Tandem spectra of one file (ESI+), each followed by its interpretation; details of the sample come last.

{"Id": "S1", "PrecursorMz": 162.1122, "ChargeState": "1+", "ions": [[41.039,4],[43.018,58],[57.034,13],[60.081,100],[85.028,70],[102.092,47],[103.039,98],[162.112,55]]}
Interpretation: Ion formula C7H16NO3+; adduct and structure open. Class: Organonitrogen compounds.
Fragment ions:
  41.039 C3H5+
  43.018 C2H3O+
  57.034 C3H5O+
  60.081 C3H10N+
  85.028 C4H5O2+ (C3H11NO lost)
  102.092 C5H12NO+ (C2H4O2 lost)
  103.039 C4H7O3+ (C3H9N lost)
  162.112 C7H16NO3+ (precursor)

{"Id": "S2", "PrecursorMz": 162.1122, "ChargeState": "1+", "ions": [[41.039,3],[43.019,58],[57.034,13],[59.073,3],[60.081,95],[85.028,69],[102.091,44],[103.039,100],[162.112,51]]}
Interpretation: Ion formula C7H16NO3+; adduct and structure open. Class: Organonitrogen compounds.
Fragment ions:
  43.019 C2H3O+
  57.034 C3H5O+
  60.081 C3H10N+
  85.028 C4H5O2+ (C3H11NO lost)
  102.091 C5H12NO+ (C2H4O2 lost)
  103.039 C4H7O3+ (C3H9N lost)
  162.112 C7H16NO3+ (precursor)

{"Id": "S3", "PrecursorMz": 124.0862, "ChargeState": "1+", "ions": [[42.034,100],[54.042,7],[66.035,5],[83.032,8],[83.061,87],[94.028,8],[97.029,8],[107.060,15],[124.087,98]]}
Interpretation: Ion formula C6H10N3+; adduct and structure open.
Fragment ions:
  42.034 C2H4N+ (C4H6N2 lost)
  66.035 C4H4N+ (C2H6N2 lost)
  83.061 C4H7N2+ (C2H3N lost)
  107.060 C6H7N2+ (NH3 lost)
  124.087 C6H10N3+ (precursor)

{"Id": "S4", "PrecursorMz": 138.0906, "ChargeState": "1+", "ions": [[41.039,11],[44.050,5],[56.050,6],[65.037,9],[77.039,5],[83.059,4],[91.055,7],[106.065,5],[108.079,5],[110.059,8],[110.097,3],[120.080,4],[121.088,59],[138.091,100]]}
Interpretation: Ion formula C8H12NO+; adduct and structure open.
Structure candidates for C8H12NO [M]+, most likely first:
  1-hydroxy-2,4,6-trimethylpyridin-1-ium, Cc1cc(C)[n+](O)c(C)c1 0.07
  (1,6-dimethylpyridin-1-ium-3-yl)methanol, Cc1ccc(CO)c[n+]1C 0.05
  CCc1ccc(C)[n+](O)c1 (in silico) 0.05
  1-hydroxy-2,3,4-trimethylpyridin-1-ium, Cc1cc[n+](O)c(C)c1C 0.04
  none of these 0.79
Fragment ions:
  41.039 C3H5+ (C5H7NO lost)
  44.050 C2H6N+ (C6H6O lost)
  56.050 C3H6N+ (C5H6O lost)
  65.037 C5H5+ (C3H7NO lost)
  77.039 C6H5+ (C2H7NO lost)
  91.055 C7H7+ (CH5NO lost)
  106.065 C7H8N+ (CH4O lost)
  110.059 C6H8NO+ (C2H4 lost)
  110.097 C7H12N+ (CO lost)
  120.080 C8H10N+ (H2O lost)
  138.091 C8H12NO+ (precursor)

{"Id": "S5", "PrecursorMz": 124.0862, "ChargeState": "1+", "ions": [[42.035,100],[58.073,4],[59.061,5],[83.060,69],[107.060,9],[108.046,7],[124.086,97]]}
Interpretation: Ion formula C6H10N3+; adduct and structure open.
Fragment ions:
  42.035 C2H4N+ (C4H6N2 lost)
  59.061 C2H7N2+ (C4H3N lost)
  83.060 C4H7N2+ (C2H3N lost)
  107.060 C6H7N2+ (NH3 lost)
  124.086 C6H10N3+ (precursor)

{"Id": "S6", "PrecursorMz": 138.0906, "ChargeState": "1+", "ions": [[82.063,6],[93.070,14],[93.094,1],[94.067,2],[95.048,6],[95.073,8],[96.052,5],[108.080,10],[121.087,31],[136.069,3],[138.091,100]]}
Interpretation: Likely formula C8H11NO ([M+H]+, ion C8H12NO+).
Structure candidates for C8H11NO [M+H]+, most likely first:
  CC1=CCC(C=NO)=CC1 0.14
  5-oxa-1-azatricyclo[5.2.1.04,10]dec-7-ene, C1=C2COC3CCN(C1)C23 0.09
  none of these 0.77
Fragment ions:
  93.070 C7H9+ (CH3NO lost)
  95.048 C6H7O+ (C2H5N lost)
  108.080 C7H10N+ (CH2O lost)
  138.091 C8H12NO+ (precursor)

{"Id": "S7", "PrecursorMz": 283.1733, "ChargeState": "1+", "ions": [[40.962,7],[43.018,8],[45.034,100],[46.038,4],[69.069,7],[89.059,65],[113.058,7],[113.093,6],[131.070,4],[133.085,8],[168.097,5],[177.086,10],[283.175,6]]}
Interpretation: [M+H]+ of C12H26O7: Hexaethylene glycol, OCCOCCOCCOCCOCCOCCO. Class: Organooxygen compounds.
Structure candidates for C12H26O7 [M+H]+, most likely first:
  Hexaethylene glycol, OCCOCCOCCOCCOCCOCCO 0.94
  none of these 0.06
Fragment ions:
  43.018 C2H3O+
  45.034 C2H5O+
  69.069 C5H9+
  89.059 C4H9O2+
  113.058 C6H9O2+
  131.070 C6H11O3+
  133.085 C6H13O3+
  283.175 C12H27O7+ (precursor)

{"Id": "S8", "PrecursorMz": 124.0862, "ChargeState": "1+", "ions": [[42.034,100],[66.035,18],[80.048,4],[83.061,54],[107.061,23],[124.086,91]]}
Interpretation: Ion formula C6H10N3+; adduct and structure open.
Fragment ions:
  42.034 C2H4N+ (C4H6N2 lost)
  66.035 C4H4N+ (C2H6N2 lost)
  83.061 C4H7N2+ (C2H3N lost)
  107.061 C6H7N2+ (NH3 lost)
  124.086 C6H10N3+ (precursor)

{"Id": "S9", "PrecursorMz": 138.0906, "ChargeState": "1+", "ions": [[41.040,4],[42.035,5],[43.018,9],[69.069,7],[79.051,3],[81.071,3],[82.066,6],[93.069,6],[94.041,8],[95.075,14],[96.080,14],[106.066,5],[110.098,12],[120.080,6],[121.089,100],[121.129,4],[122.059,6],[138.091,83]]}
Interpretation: Likely formula C8H11NO ([M+H]+, ion C8H12NO+).
Structure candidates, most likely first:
  2,4,6-Trimethylpyridine 1-oxide, Cc1cc(C)[n+]([O-])c(C)c1 as [M+H]+ 0.25
  1-hydroxy-2,4,5-trimethylpyridin-1-ium, Cc1cc(C)[n+](O)cc1C as [M]+ 0.13
  1-hydroxy-2,3,6-trimethylpyridin-1-ium, Cc1ccc(C)[n+](O)c1C as [M]+ 0.09
  1-hydroxy-2,3,4-trimethylpyridin-1-ium, Cc1cc[n+](O)c(C)c1C as [M]+ 0.07
  2,3,5-trimethyl-1-oxidopyridin-1-ium, Cc1cc(C)c(C)[n+]([O-])c1 as [M+H]+ 0.04
  none of these 0.42
Fragment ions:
  41.040 C3H5+ (C5H7NO lost)
  42.035 C2H4N+ (C6H8O lost)
  43.018 C2H3O+ (C6H9N lost)
  69.069 C5H9+ (C3H3NO lost)
  82.066 C5H8N+ (C3H4O lost)
  93.069 C7H9+ (CH3NO lost)
  96.080 C6H10N+ (C2H2O lost)
  106.066 C7H8N+ (CH4O lost)
  120.080 C8H10N+ (H2O lost)
  122.059 C7H8NO+ (CH4 lost)
  138.091 C8H12NO+ (precursor)

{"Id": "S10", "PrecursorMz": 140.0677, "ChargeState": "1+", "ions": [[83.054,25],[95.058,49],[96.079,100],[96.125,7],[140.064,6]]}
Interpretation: No annotation.

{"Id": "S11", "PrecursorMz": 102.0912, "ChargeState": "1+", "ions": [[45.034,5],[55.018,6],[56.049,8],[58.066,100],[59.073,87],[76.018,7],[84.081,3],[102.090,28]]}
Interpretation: [M]+ of C5H12NO: Glycine betaine aldehyde, C[N+](C)(C)CC=O.
Structure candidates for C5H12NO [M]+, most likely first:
  Glycine betaine aldehyde, C[N+](C)(C)CC=O 0.94
  none of these 0.06
Fragment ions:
  45.034 C2H5O+ (C3H7N lost)
  55.018 C3H3O+ (C2H9N lost)
  56.049 C3H6N+ (C2H6O lost)
  58.066 C3H8N+ dimethyliminium
  102.090 C5H12NO+ (precursor)

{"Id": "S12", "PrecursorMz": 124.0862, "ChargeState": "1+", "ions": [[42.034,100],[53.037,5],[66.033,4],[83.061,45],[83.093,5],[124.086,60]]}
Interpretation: Ion formula C6H10N3+; adduct and structure open.
Fragment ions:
  42.034 C2H4N+ (C4H6N2 lost)
  83.061 C4H7N2+ (C2H3N lost)
  124.086 C6H10N3+ (precursor)

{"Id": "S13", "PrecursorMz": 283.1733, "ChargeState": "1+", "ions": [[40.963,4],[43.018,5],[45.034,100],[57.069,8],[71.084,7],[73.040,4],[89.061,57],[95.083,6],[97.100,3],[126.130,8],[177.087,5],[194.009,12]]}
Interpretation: [M+H]+ of C12H26O7: Hexaethylene glycol, OCCOCCOCCOCCOCCOCCO. Class: Organooxygen compounds.
Structure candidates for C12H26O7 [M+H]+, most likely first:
  Hexaethylene glycol, OCCOCCOCCOCCOCCOCCO 0.93
  none of these 0.07
Fragment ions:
  43.018 C2H3O+
  45.034 C2H5O+
  57.069 C4H9+
  89.061 C4H9O2+

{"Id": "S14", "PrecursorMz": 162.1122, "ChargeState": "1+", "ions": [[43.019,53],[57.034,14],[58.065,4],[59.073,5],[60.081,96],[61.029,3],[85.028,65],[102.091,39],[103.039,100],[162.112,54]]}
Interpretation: Ion formula C7H16NO3+; adduct and structure open. Class: Organonitrogen compounds.
Fragment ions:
  43.019 C2H3O+
  57.034 C3H5O+
  58.065 C3H8N+
  60.081 C3H10N+
  85.028 C4H5O2+ (C3H11NO lost)
  102.091 C5H12NO+ (C2H4O2 lost)
  103.039 C4H7O3+ (C3H9N lost)
  162.112 C7H16NO3+ (precursor)

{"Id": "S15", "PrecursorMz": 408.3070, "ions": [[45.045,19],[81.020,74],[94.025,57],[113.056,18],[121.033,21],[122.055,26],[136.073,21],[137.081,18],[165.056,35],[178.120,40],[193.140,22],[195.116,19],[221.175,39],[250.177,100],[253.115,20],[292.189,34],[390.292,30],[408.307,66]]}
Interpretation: Unassigned.

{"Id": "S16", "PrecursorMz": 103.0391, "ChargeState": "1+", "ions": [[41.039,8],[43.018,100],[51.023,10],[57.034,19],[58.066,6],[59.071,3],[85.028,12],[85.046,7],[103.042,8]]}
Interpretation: Ion formula C4H7O3+; adduct and structure open.
Fragment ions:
  41.039 C3H5+ (CH2O3 lost)
  43.018 C2H3O+ (C2H4O2 lost)
  57.034 C3H5O+ (CH2O2 lost)
  85.028 C4H5O2+ (H2O lost)

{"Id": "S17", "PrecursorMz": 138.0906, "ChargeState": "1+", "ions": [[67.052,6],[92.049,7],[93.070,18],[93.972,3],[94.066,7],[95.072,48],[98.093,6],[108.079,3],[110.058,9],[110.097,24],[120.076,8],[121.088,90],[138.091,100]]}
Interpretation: Likely formula C8H11NO ([M+H]+, ion C8H12NO+).
Structure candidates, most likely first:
  2,4,6-Trimethylpyridine 1-oxide, Cc1cc(C)[n+]([O-])c(C)c1 as [M+H]+ 0.25
  1-hydroxy-2,4,5-trimethylpyridin-1-ium, Cc1cc(C)[n+](O)cc1C as [M]+ 0.13
  1-hydroxy-2,3,6-trimethylpyridin-1-ium, Cc1ccc(C)[n+](O)c1C as [M]+ 0.09
  1-hydroxy-2,3,4-trimethylpyridin-1-ium, Cc1cc[n+](O)c(C)c1C as [M]+ 0.07
  2,3,5-trimethyl-1-oxidopyridin-1-ium, Cc1cc(C)c(C)[n+]([O-])c1 as [M+H]+ 0.04
  none of these 0.42
Fragment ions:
  92.049 C6H6N+ (C2H6O lost)
  93.070 C7H9+ (CH3NO lost)
  94.066 C6H8N+ (C2H4O lost)
  110.097 C7H12N+ (CO lost)
  138.091 C8H12NO+ (precursor)

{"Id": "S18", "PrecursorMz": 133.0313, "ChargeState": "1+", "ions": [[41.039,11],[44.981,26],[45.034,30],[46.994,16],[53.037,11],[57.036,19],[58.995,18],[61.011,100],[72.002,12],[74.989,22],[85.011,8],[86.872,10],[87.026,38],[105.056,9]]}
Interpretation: Likely formula C5H8O2S ([M+H]+, ion C5H9O2S+).
Structure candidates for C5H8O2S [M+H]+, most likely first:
  3-methylsulfanyloxolan-2-one, CSC1CCOC1=O 0.23
  none of these 0.77
Fragment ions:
  41.039 C3H5+ (C2H4O2S lost)
  44.981 CHS+ (C4H8O2 lost)
  45.034 C2H5O+ (C3H4OS lost)
  46.994 CH3S+ (C4H6O2 lost)
  58.995 C2H3S+ (C3H6O2 lost)
  61.011 C2H5S+ (C3H4O2 lost)
  74.989 C2H3OS+ (C3H6O lost)
  85.011 C4H5S+ (CH4O2 lost)
  87.026 C4H7S+ (CH2O2 lost)

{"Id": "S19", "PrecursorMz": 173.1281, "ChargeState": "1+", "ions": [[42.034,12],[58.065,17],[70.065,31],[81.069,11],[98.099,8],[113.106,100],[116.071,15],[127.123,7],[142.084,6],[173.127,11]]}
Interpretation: Likely formula C8H16N2O2 ([M+H]+, ion C8H17N2O2+).
Structure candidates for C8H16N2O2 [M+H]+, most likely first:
  2-(1,4-dimethylpiperazin-2-yl)acetic acid, CN1CCN(C)C(CC(=O)O)C1 0.41
  none of these 0.59
Fragment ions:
  42.034 C2H4N+
  58.065 C3H8N+
  70.065 C4H8N+
  81.069 C6H9+ (C2H8N2O2 lost)
  113.106 C6H13N2+ (C2H4O2 lost)
  116.071 C5H10NO2+ (C3H7N lost)
  127.123 C7H15N2+ (CH2O2 lost)
  173.127 C8H17N2O2+ (precursor)

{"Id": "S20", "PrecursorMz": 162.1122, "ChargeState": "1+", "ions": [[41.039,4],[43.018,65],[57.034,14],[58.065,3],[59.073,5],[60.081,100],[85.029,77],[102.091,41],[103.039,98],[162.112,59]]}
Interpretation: Ion formula C7H16NO3+; adduct and structure open. Class: Organonitrogen compounds.
Fragment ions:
  43.018 C2H3O+
  57.034 C3H5O+
  60.081 C3H10N+
  85.029 C4H5O2+ (C3H11NO lost)
  102.091 C5H12NO+ (C2H4O2 lost)
  103.039 C4H7O3+ (C3H9N lost)
  162.112 C7H16NO3+ (precursor)

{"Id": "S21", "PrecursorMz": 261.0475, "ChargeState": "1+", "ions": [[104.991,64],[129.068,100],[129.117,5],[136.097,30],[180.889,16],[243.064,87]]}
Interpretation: Not annotated.

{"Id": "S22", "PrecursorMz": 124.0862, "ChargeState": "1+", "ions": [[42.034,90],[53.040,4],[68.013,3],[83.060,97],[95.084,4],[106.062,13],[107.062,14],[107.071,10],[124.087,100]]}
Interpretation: Ion formula C6H10N3+; adduct and structure open.
Fragment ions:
  42.034 C2H4N+ (C4H6N2 lost)
  83.060 C4H7N2+ (C2H3N lost)
  107.062 C6H7N2+ (NH3 lost)
  124.087 C6H10N3+ (precursor)

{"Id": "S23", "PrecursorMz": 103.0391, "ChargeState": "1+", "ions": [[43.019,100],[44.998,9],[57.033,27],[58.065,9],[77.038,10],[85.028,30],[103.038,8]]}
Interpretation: Ion formula C4H7O3+; adduct and structure open.
Fragment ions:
  43.019 C2H3O+ (C2H4O2 lost)
  44.998 CHO2+ (C3H6O lost)
  57.033 C3H5O+ (CH2O2 lost)
  85.028 C4H5O2+ (H2O lost)
  103.038 C4H7O3+ (precursor)

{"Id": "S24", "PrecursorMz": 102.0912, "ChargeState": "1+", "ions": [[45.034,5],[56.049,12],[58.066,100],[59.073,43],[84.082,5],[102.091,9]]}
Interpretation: [M]+ of C5H12NO: Glycine betaine aldehyde, C[N+](C)(C)CC=O.
Structure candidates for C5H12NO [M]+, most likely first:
  Glycine betaine aldehyde, C[N+](C)(C)CC=O 0.93
  none of these 0.07
Fragment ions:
  45.034 C2H5O+ (C3H7N lost)
  56.049 C3H6N+ (C2H6O lost)
  58.066 C3H8N+ dimethyliminium
  84.082 C5H10N+ (H2O lost)
  102.091 C5H12NO+ (precursor)

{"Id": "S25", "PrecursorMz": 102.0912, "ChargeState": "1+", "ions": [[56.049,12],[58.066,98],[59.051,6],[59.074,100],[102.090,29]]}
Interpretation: Ion formula C5H12NO+; adduct and structure open. Class: Organonitrogen compounds.
Fragment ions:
  56.049 C3H6N+ (C2H6O lost)
  58.066 C3H8N+ (C2H4O lost)
  102.090 C5H12NO+ (precursor)

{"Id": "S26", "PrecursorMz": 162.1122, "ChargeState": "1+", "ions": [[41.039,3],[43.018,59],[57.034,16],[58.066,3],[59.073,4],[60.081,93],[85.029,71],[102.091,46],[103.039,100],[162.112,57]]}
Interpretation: Ion formula C7H16NO3+; adduct and structure open. Class: Organonitrogen compounds.
Fragment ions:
  43.018 C2H3O+
  57.034 C3H5O+
  60.081 C3H10N+
  85.029 C4H5O2+ (C3H11NO lost)
  102.091 C5H12NO+ (C2H4O2 lost)
  103.039 C4H7O3+ (C3H9N lost)
  162.112 C7H16NO3+ (precursor)

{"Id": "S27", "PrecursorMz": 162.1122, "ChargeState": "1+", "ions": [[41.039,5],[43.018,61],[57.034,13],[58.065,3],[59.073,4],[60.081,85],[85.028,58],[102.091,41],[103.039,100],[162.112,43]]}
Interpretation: Ion formula C7H16NO3+; adduct and structure open. Class: Organonitrogen compounds.
Fragment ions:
  41.039 C3H5+
  43.018 C2H3O+
  57.034 C3H5O+
  60.081 C3H10N+
  85.028 C4H5O2+ (C3H11NO lost)
  102.091 C5H12NO+ (C2H4O2 lost)
  103.039 C4H7O3+ (C3H9N lost)
  162.112 C7H16NO3+ (precursor)

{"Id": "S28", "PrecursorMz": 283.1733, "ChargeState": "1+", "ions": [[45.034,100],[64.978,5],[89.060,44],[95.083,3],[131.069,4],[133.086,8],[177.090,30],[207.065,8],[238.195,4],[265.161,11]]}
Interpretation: [M+H]+ of C12H26O7: Hexaethylene glycol, OCCOCCOCCOCCOCCOCCO. Class: Organooxygen compounds.
Structure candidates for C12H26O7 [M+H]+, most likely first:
  Hexaethylene glycol, OCCOCCOCCOCCOCCOCCO 0.94
  none of these 0.06
Fragment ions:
  45.034 C2H5O+
  89.060 C4H9O2+
  133.086 C6H13O3+

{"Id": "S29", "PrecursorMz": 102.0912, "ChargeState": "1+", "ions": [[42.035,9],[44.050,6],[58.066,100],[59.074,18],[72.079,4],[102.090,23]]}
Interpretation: [M]+ of C5H12NO: Glycine betaine aldehyde, C[N+](C)(C)CC=O.
Structure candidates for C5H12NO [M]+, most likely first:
  Glycine betaine aldehyde, C[N+](C)(C)CC=O 0.93
  none of these 0.07
Fragment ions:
  42.035 C2H4N+ (C3H8O lost)
  44.050 C2H6N+ (C3H6O lost)
  58.066 C3H8N+ dimethyliminium
  102.090 C5H12NO+ (precursor)

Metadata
Organism: Homo sapiens
Acquired on: 6545 Q-TOF LC/MS
Project: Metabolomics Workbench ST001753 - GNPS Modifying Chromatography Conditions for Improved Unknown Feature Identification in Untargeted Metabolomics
